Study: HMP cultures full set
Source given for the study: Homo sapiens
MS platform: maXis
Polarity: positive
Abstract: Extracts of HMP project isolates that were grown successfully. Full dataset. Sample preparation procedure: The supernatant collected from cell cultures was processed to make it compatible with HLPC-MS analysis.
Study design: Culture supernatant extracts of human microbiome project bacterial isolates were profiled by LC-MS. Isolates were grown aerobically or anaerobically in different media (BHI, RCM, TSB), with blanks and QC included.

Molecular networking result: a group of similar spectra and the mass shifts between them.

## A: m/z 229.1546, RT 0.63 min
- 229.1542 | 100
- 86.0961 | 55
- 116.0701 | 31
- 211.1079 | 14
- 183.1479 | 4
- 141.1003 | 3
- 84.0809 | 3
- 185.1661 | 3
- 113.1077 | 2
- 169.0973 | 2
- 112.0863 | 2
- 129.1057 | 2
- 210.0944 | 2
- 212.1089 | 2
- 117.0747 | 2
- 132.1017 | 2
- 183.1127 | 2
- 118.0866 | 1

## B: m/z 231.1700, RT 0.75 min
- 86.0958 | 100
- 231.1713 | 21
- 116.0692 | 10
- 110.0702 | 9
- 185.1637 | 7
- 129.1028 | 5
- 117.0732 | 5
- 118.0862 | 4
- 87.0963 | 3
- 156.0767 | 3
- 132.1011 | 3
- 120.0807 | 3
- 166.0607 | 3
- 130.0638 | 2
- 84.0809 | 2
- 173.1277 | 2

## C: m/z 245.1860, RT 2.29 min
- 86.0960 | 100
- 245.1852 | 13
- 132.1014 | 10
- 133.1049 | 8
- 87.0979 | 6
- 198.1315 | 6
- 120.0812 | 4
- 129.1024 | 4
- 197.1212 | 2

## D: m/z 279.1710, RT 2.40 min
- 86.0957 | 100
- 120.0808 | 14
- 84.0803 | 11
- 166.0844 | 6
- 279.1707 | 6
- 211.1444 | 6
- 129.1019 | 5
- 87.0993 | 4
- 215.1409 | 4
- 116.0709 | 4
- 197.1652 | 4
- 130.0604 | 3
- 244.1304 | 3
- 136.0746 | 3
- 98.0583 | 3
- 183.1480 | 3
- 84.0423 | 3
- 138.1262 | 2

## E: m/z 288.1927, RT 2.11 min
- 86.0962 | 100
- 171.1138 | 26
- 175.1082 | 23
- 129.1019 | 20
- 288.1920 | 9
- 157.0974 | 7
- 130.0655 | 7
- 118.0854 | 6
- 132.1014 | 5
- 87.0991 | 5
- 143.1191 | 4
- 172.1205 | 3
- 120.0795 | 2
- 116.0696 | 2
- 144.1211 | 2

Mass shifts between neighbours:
B to C: +14.0160, +CH2
A to C: +16.0314, +CH4
C to E: +43.0067, +CHNO
B to D: +48.0010, +C4

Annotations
C: C12H24N2O3, seen as [M+H]+. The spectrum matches Leucylleucine, CC(C)CC(N)C(=O)NC(CC(C)C)C(=O)O (MSI level 2). Ambiguous: H-Leu-Ile-OH (CCC(C)C(NC(=O)C(N)CC(C)C)C(=O)O) fits too. Class: Carboxylic acids and derivatives.
B: Ion formula C11H23N2O3+; adduct and structure open. Class: Carboxylic acids and derivatives.
A: Ion C11H21N2O3+, likely [M+H]+ of C11H20N2O3; structure open. Class: Carboxylic acids and derivatives.
E: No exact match. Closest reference: Leucylvaline, CC(C)CC(N)C(=O)NC(C(=O)O)C(C)C ([M+H]+ 231.1703), shifted by +57.0215 (+C2H3NO). (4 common, 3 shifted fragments) So [M+H]+ of C13H25N3O4. The scaffold is a hypothesis.
D: Level 3: C15H22N2O3 | [M+H]+ | H-Leu-Phe-OH or isomer | CC(C)CC(N)C(=O)NC(Cc1ccccc1)C(=O)O. (Organic acids and derivatives / Carboxylic acids and derivatives)
